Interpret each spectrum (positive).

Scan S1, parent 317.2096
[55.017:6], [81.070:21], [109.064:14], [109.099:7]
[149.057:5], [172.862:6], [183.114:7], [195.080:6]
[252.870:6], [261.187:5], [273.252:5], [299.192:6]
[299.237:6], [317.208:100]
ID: Composition C18H30NaO3+; not identified further. This ion alone may not settle the call. Confidence 0.97.
Peak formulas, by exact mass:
  m/z 55.017 C3H3O+
  m/z 81.070 C6H9+
  m/z 109.064 C7H9O+
  m/z 149.057 C7H10NaO2+
  m/z 317.208 C18H30NaO3+ (precursor)

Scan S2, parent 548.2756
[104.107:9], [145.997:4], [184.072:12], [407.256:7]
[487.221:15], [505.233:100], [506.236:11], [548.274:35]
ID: Composition C27H44NNaO7P+; not identified further. Class: Glycerophospholipids. Confidence 0.94.
Peak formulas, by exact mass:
  m/z 104.107 C5H14NO+
  m/z 145.997 C2H6NNaO3P+
  m/z 184.072 C9H12O4+•
  m/z 487.221 C25H37NaO6P+ (C2H7NO lost)
  m/z 505.233 C25H39NaO7P+ (C2H5N lost)
  m/z 548.274 C27H44NNaO7P+ (precursor)

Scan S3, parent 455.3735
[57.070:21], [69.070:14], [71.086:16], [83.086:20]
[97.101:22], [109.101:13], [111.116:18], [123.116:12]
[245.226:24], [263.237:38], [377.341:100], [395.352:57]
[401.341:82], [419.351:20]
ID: Ion C27H51O5+, likely [M+H]+ of C27H50O5; structure open. Confidence 0.71.
Peak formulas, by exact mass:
  m/z 57.070 C4H9+
  m/z 69.070 C5H9+
  m/z 71.086 C5H11+
  m/z 83.086 C6H11+
  m/z 97.101 C7H13+
  m/z 109.101 C8H13+
  m/z 111.116 C8H15+
  m/z 123.116 C9H15+
  m/z 245.226 C18H29+
  m/z 263.237 C18H31O+
  m/z 377.341 C25H45O2+ (C2H6O3 lost)
  m/z 395.352 C25H47O3+ (C2H4O2 lost)
  m/z 401.341 C27H45O2+ (3 H2O lost)
  m/z 419.351 C27H47O3+ (2 H2O lost)

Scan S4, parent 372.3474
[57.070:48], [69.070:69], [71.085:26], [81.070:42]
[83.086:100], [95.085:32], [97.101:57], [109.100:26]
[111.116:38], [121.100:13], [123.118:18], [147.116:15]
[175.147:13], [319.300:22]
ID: Composition C22H46NO3+; not identified further. Confidence 0.99.
Peak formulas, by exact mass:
  m/z 57.070 C4H9+
  m/z 69.070 C5H9+
  m/z 71.085 C5H11+
  m/z 81.070 C6H9+
  m/z 83.086 C6H11+
  m/z 95.085 C7H11+
  m/z 97.101 C7H13+
  m/z 109.100 C8H13+
  m/z 111.116 C8H15+
  m/z 121.100 C9H13+
  m/z 147.116 C11H15+
  m/z 175.147 C13H19+
  m/z 319.300 C22H39O+ (2 H2O + NH3 lost)

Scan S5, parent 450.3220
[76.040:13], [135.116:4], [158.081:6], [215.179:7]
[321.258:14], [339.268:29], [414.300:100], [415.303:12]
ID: Composition C26H44NO5+; not identified further. Class: Steroids and steroid derivatives. Confidence 1.00.
Peak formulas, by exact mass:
  m/z 76.040 C2H6NO2+
  m/z 135.116 C10H15+
  m/z 158.081 C7H12NO3+
  m/z 215.179 C16H23+
  m/z 321.258 C24H33+
  m/z 339.268 C24H35O+
  m/z 414.300 C26H40NO3+ (2 H2O lost)

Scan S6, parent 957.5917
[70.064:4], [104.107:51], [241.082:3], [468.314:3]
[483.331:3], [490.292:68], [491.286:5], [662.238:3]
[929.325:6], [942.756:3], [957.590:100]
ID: Composition C44H92N2NaO14P2+; not identified further. Class: Glycerophospholipids. Confidence 0.95.
Peak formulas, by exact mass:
  m/z 70.064 C4H8N+
  m/z 104.107 C5H14NO+
  m/z 241.082 C10H13N2O5+
  m/z 957.590 C44H92N2NaO14P2+ (precursor)

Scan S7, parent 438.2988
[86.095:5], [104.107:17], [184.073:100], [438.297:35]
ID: Ion C21H45NO6P+, likely [M+H]+ of C21H44NO6P; structure open. Class: Glycerophospholipids. Confidence 0.96.
Peak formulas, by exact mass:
  m/z 86.095 C5H12N+
  m/z 104.107 C5H14NO+
  m/z 184.073 C5H15NO4P+
  m/z 438.297 C21H45NO6P+ (precursor)

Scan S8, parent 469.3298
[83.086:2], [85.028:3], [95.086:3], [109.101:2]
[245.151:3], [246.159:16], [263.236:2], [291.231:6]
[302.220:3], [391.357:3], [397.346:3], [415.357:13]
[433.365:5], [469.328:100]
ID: Composition C28H46NaO4+; not identified further. This ion alone may not settle the call. Confidence 0.93.
Peak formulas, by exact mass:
  m/z 83.086 C6H11+
  m/z 85.028 C4H5O2+
  m/z 95.086 C7H11+
  m/z 109.101 C8H13+
  m/z 245.151 C14H22NaO2+
  m/z 263.236 C18H31O+
  m/z 291.231 C19H31O2+
  m/z 469.328 C28H46NaO4+ (precursor)

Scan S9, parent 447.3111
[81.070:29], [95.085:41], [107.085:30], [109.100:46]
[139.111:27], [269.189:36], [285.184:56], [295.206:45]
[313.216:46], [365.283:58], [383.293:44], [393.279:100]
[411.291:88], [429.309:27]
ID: Composition C27H43O5+; not identified further. Confidence 0.95.
Peak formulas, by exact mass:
  m/z 81.070 C6H9+
  m/z 95.085 C7H11+
  m/z 107.085 C8H11+
  m/z 109.100 C8H13+
  m/z 139.111 C9H15O+
  m/z 269.189 C19H25O+
  m/z 285.184 C19H25O2+
  m/z 313.216 C21H29O2+
  m/z 365.283 C26H37O+ (CH6O4 lost)
  m/z 393.279 C27H37O2+ (3 H2O lost)

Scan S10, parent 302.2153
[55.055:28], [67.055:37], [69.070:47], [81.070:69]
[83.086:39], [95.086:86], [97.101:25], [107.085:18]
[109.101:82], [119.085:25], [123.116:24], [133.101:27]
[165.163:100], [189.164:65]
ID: Best ion formula, uncertain: C16H32NO2S+. Confidence 0.81.
Peak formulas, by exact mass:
  m/z 55.055 C4H7+
  m/z 67.055 C5H7+
  m/z 69.070 C5H9+
  m/z 81.070 C6H9+
  m/z 83.086 C6H11+
  m/z 95.086 C7H11+
  m/z 97.101 C7H13+
  m/z 107.085 C8H11+
  m/z 109.101 C8H13+
  m/z 119.085 C9H11+
  m/z 123.116 C9H15+
  m/z 133.101 C10H13+
  m/z 165.163 C12H21+
  m/z 189.164 C14H21+

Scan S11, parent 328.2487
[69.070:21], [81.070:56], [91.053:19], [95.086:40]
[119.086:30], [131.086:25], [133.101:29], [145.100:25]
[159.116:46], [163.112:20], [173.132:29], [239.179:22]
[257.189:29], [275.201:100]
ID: Ion C18H34NO4+, likely [M+NH4]+ of C18H30O4; structure open. Confidence 0.95.
Peak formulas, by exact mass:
  m/z 69.070 C5H9+
  m/z 81.070 C6H9+
  m/z 91.053 C7H7+
  m/z 95.086 C7H11+
  m/z 119.086 C9H11+
  m/z 131.086 C10H11+
  m/z 133.101 C10H13+
  m/z 145.100 C11H13+
  m/z 159.116 C12H15+
  m/z 163.112 C11H15O+
  m/z 173.132 C13H17+
  m/z 239.179 C18H23+ (H11NO4 lost)
  m/z 275.201 C18H27O2+ (2 H2O + NH3 lost)

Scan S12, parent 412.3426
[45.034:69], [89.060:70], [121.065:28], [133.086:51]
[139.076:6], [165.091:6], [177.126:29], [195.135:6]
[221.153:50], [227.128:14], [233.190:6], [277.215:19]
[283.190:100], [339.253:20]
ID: Ion C24H46NO4+, likely [M+NH4]+ of C24H42O4; structure open. Class: Benzene and substituted derivatives. Confidence 0.95.
Peak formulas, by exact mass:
  m/z 45.034 C2H5O+
  m/z 121.065 C8H9O+
  m/z 139.076 C8H11O2+
  m/z 165.091 C10H13O2+
  m/z 221.153 C14H21O2+
  m/z 227.128 C12H19O4+
  m/z 283.190 C16H27O4+
  m/z 339.253 C20H35O4+ (C4H11N lost)

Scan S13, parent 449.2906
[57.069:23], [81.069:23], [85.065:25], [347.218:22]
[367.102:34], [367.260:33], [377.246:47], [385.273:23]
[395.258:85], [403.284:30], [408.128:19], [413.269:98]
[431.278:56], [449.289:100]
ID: Composition C26H41O6+; not identified further. Confidence 0.94.
Peak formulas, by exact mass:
  m/z 57.069 C4H9+
  m/z 81.069 C6H9+
  m/z 85.065 C5H9O+
  m/z 377.246 C26H33O2+ (H8O4 lost)
  m/z 385.273 C25H37O3+ (CH2O2 + H2O lost)
  m/z 395.258 C26H35O3+ (3 H2O lost)
  m/z 403.284 C25H39O4+ (CH2O2 lost)
  m/z 413.269 C26H37O4+ (2 H2O lost)
  m/z 431.278 C26H39O5+ (H2O lost)
  m/z 449.289 C26H41O6+ (precursor)

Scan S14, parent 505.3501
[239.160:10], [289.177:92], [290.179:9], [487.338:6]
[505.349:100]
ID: Ion C28H50NaO6+, likely [M+Na]+ of C28H50O6; structure open. Confidence 0.96.
Peak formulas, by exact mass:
  m/z 289.177 C16H26NaO3+
  m/z 487.338 C28H48NaO5+ (H2O lost)
  m/z 505.349 C28H50NaO6+ (precursor)

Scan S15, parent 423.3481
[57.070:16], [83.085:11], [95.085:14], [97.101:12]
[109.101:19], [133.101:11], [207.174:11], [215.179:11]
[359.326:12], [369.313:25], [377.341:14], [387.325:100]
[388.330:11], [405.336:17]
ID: Best ion formula, uncertain: C26H47O4+. Confidence 0.85.
Peak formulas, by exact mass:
  m/z 57.070 C4H9+
  m/z 83.085 C6H11+
  m/z 95.085 C7H11+
  m/z 97.101 C7H13+
  m/z 109.101 C8H13+
  m/z 133.101 C10H13+
  m/z 207.174 C14H23O+
  m/z 215.179 C16H23+
  m/z 377.341 C25H45O2+ (CH2O2 lost)
  m/z 387.325 C26H43O2+ (2 H2O lost)
  m/z 405.336 C26H45O3+ (H2O lost)

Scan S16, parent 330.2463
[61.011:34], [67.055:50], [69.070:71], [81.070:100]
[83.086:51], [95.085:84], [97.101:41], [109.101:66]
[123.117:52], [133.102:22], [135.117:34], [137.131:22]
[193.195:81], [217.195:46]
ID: C18H36NO2S+ fits the precursor and fragments; [M+H]+ of C18H35NO2S. Structure not assigned.
Peak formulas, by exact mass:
  m/z 61.011 C2H5S+
  m/z 67.055 C5H7+
  m/z 69.070 C5H9+
  m/z 81.070 C6H9+
  m/z 83.086 C6H11+
  m/z 95.085 C7H11+
  m/z 97.101 C7H13+
  m/z 109.101 C8H13+
  m/z 123.117 C9H15+
  m/z 133.102 C10H13+
  m/z 135.117 C10H15+
  m/z 137.131 C10H17+
  m/z 193.195 C14H25+
  m/z 217.195 C16H25+

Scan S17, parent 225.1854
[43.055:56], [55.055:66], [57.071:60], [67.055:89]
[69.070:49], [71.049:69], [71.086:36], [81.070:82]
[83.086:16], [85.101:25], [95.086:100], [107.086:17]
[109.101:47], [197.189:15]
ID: Composition C14H25O2+; not identified further. Confidence 1.00.
Peak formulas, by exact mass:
  m/z 43.055 C3H7+
  m/z 55.055 C4H7+
  m/z 57.071 C4H9+
  m/z 67.055 C5H7+
  m/z 69.070 C5H9+
  m/z 71.049 C4H7O+
  m/z 71.086 C5H11+
  m/z 81.070 C6H9+
  m/z 83.086 C6H11+
  m/z 85.101 C6H13+
  m/z 95.086 C7H11+
  m/z 107.086 C8H11+
  m/z 109.101 C8H13+
  m/z 197.189 C13H25O+ (CO lost)

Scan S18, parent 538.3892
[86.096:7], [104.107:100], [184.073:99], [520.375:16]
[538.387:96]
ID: LPC 19:0, C27H56NO7P, [M+H]+ (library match). Branching and the place of the chain on the backbone are not determined. (lysophosphatidylcholine).
Peak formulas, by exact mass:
  m/z 104.107 C5H14NO+
  m/z 184.073 C5H15NO4P+
  m/z 520.375 C27H55NO6P+ (H2O lost)
  m/z 538.387 C27H57NO7P+ (precursor)

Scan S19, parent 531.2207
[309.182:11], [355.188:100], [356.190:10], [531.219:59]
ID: Ion C26H36NaO10+, likely [M+Na]+ of C26H36O10; structure open. Confidence 0.98.
Peak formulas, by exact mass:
  m/z 309.182 C19H26NaO2+
  m/z 355.188 C20H28NaO4+
  m/z 531.219 C26H36NaO10+ (precursor)

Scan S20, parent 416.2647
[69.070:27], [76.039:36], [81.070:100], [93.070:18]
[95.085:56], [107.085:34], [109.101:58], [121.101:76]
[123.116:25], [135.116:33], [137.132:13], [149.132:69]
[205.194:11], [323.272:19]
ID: Composition C21H38NO7+; not identified further. Confidence 0.98.
Peak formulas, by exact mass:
  m/z 69.070 C5H9+
  m/z 81.070 C6H9+
  m/z 93.070 C7H9+
  m/z 95.085 C7H11+
  m/z 107.085 C8H11+
  m/z 109.101 C8H13+
  m/z 121.101 C9H13+
  m/z 123.116 C9H15+
  m/z 135.116 C10H15+
  m/z 137.132 C10H17+
  m/z 149.132 C11H17+
  m/z 205.194 C15H25+

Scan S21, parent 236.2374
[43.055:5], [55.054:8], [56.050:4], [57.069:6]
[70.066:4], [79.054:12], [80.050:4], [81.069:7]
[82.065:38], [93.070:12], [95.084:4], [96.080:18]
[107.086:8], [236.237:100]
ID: Composition C16H30N+; not identified further. Confidence 0.98.
Peak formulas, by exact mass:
  m/z 43.055 C3H7+
  m/z 55.054 C4H7+
  m/z 56.050 C3H6N+
  m/z 57.069 C4H9+
  m/z 70.066 C4H8N+
  m/z 79.054 C6H7+
  m/z 80.050 C5H6N+
  m/z 81.069 C6H9+
  m/z 82.065 C5H8N+
  m/z 93.070 C7H9+
  m/z 95.084 C7H11+
  m/z 96.080 C6H10N+
  m/z 107.086 C8H11+
  m/z 236.237 C16H30N+ (precursor)

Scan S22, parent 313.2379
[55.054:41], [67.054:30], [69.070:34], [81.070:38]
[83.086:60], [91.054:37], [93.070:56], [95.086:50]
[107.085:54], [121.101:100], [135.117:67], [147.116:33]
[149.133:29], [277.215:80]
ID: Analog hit: FA 18:2;O3 | [M+H-H2O]+ | delta +2.0157 | +H2. Ion formula C18H33O4+. Likely change: two more hydrogens (a reduced form). The scaffold is a hypothesis.
Peak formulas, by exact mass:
  m/z 55.054 C4H7+
  m/z 67.054 C5H7+
  m/z 69.070 C5H9+
  m/z 81.070 C6H9+
  m/z 83.086 C6H11+
  m/z 91.054 C7H7+
  m/z 93.070 C7H9+
  m/z 95.086 C7H11+
  m/z 107.085 C8H11+
  m/z 121.101 C9H13+
  m/z 135.117 C10H15+
  m/z 147.116 C11H15+
  m/z 149.133 C11H17+
  m/z 277.215 C18H29O2+ (2 H2O lost)

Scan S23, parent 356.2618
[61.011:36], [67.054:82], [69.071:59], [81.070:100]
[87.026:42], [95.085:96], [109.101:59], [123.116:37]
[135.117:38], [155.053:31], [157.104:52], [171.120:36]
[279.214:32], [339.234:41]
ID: Best formula C20H37NO2S as [M+H]+; not identified further.
Peak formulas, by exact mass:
  m/z 61.011 C2H5S+
  m/z 67.054 C5H7+
  m/z 69.071 C5H9+
  m/z 81.070 C6H9+
  m/z 87.026 C4H7S+
  m/z 95.085 C7H11+
  m/z 109.101 C8H13+
  m/z 123.116 C9H15+
  m/z 135.117 C10H15+
  m/z 155.053 C8H11OS+
  m/z 157.104 C9H17S+
  m/z 171.120 C10H19S+
  m/z 279.214 C18H31S+ (C2H7NO2 lost)
  m/z 339.234 C20H35O2S+ (NH3 lost)

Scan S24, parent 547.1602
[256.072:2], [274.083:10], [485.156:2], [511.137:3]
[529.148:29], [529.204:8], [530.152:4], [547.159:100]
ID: Ion C30H27O10+, likely [M+H]+ of C30H26O10; structure open. Class: Naphthopyrans. Confidence 0.98.
Possible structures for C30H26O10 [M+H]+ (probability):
  30% Chaetochromin, CC1Oc2cc3c(-c4c(O)cc(O)c5c(O)c6c(cc45)OC(C)C(C)C6=O)c(O)cc(O)c3c(O)c2C(=O)C1C
  21% Vioxanthin, COc1cc2cc3c(c(O)c2c(O)c1-c1c(OC)cc2cc4c(c(O)c2c1O)C(=O)OC(C)C4)C(=O)OC(C)C3
  19% Pigmentosin A, COc1cc(O)c2c(O)c3c(cc2c1-c1c(OC)cc(O)c2c(O)c4c(cc12)CC(C)OC4=O)CC(C)OC3=O
  4% CC1(O)CC(=O)c2c(cc3c(-c4c(O)cc(O)c5c(O)c6c(cc45)CC(C)(O)CC6=O)c(O)cc(O)c3c2O)C1
  26% other
Peak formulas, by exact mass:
  m/z 274.083 C15H14O5+•
  m/z 511.137 C30H23O8+ (2 H2O lost)
  m/z 529.148 C30H25O9+ (H2O lost)
  m/z 547.159 C30H27O10+ (precursor)

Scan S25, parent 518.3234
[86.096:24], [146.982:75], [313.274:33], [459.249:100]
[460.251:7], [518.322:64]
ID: Composition C24H50NNaO7P+; not identified further. Class: Glycerophospholipids. Confidence 1.00.
Peak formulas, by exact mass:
  m/z 86.096 C5H12N+
  m/z 146.982 C2H5NaO4P+
  m/z 313.274 C19H37O3+
  m/z 459.249 C21H41NaO7P+ (C3H9N lost)
  m/z 518.322 C24H50NNaO7P+ (precursor)

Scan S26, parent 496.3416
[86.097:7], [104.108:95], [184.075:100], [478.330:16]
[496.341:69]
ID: Composition C24H51NO7P+; not identified further. Class: Glycerophospholipids. Confidence 1.00.
Peak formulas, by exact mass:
  m/z 86.097 C5H12N+
  m/z 184.075 C12H10NO+
  m/z 478.330 C24H49NO6P+ (H2O lost)
  m/z 496.341 C24H51NO7P+ (precursor)

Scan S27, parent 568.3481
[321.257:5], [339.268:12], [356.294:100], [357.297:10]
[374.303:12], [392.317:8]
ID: Ion C30H50NO9+, likely [M+H]+ of C30H49NO9; structure open. Class: Steroids and steroid derivatives. Confidence 0.94.
Possible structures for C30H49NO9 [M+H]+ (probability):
  20% CC(CCC(N)=O)C1CCC2C3CCC4CC(OC5OC(C(=O)O)C(O)C(O)C5O)CCC4(C)C3CC(O)C12C (in silico)
  80% other
Peak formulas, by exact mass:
  m/z 339.268 C24H35O+
  m/z 356.294 C24H38NO+

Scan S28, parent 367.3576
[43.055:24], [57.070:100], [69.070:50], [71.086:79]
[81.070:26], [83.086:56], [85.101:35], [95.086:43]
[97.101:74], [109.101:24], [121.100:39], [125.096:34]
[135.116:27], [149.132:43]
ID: Composition C24H47O2+; not identified further. Class: Fatty Acyls. Confidence 1.00.
Peak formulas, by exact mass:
  m/z 43.055 C3H7+
  m/z 57.070 C4H9+
  m/z 69.070 C5H9+
  m/z 71.086 C5H11+
  m/z 81.070 C6H9+
  m/z 83.086 C6H11+
  m/z 85.101 C6H13+
  m/z 95.086 C7H11+
  m/z 97.101 C7H13+
  m/z 109.101 C8H13+
  m/z 125.096 C8H13O+
  m/z 135.116 C10H15+
  m/z 149.132 C11H17+

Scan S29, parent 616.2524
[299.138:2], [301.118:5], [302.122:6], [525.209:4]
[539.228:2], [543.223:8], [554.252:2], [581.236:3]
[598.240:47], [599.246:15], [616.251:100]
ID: Best formula C29H35F2N7O4S as [M+H]+; not identified further.
Peak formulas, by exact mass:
  m/z 543.223 C28H33F2N4O3S+ (CH3N3O lost)
  m/z 554.252 C28H34F2N7OS+ (CH2O3 lost)
  m/z 598.240 C29H34F2N7O3S+ (H2O lost)
  m/z 616.251 C29H36F2N7O4S+ (precursor)

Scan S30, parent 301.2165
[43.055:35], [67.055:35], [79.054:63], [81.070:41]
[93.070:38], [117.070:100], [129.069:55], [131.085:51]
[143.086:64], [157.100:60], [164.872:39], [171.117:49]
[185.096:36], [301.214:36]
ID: Composition C20H29O2+; not identified further. Confidence 1.00.
Possible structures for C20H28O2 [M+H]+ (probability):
  7% Etynodiol, C#CC1(O)CCC2C3CCC4=CC(O)CCC4C3CCC21C
  93% other
Peak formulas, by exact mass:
  m/z 43.055 C3H7+
  m/z 67.055 C5H7+
  m/z 79.054 C6H7+
  m/z 81.070 C6H9+
  m/z 93.070 C7H9+
  m/z 117.070 C9H9+
  m/z 131.085 C10H11+
  m/z 143.086 C11H11+
  m/z 171.117 C13H15+
  m/z 185.096 C13H13O+
  m/z 301.214 C20H29O2+ (precursor)

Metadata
Organism: Homo sapiens
Instrument: 6545 Q-TOF LC/MS
Sample: dose: 50 uL injection
Data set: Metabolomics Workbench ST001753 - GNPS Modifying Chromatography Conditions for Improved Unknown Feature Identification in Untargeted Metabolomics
